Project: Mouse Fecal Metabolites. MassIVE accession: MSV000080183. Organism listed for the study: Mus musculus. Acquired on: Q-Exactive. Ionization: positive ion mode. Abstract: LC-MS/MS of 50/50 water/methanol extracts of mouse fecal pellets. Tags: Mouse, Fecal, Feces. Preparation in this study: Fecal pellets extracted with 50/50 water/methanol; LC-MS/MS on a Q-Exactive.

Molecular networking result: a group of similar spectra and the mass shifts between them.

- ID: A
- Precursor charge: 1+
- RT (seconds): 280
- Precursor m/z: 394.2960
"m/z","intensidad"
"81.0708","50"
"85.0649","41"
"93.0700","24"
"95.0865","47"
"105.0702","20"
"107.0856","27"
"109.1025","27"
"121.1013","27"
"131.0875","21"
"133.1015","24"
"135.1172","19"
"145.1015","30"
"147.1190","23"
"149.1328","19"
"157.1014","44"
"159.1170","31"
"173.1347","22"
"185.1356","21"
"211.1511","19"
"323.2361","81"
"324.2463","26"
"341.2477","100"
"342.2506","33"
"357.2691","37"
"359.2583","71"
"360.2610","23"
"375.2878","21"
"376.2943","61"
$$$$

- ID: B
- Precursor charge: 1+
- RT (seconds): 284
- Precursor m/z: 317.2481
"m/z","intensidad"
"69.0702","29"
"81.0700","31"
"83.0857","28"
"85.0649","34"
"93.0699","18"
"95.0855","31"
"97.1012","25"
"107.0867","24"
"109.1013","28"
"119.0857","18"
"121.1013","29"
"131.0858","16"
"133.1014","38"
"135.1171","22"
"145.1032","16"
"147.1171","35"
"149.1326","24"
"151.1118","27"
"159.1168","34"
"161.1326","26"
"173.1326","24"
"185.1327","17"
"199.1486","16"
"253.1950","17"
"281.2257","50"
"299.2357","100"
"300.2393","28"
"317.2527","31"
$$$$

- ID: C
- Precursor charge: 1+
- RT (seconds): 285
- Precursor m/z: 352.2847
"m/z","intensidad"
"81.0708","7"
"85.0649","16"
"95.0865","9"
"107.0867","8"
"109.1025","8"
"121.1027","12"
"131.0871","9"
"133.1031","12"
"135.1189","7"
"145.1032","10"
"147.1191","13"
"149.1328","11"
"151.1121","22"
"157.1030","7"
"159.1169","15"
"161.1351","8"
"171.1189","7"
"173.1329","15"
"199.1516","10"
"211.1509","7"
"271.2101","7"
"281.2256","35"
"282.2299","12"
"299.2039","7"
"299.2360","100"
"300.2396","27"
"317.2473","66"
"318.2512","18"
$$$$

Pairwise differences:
C - B: 35.0367 (+H5NO)
A - C: 42.0113 (+C2H2O)

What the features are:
B: Tentative: pregnenolone (C21H32O2, [M+H]+), CC(=O)C1CCC2C3CC=C4CC(O)CCC4(C)C3CCC12C, or a close isomer.
C: Likely formula C21H34O3 ([M+NH4]+, ion C21H38NO3+).
A: Best ion formula, uncertain: C23H40NO4+. Class: Steroids and steroid derivatives.
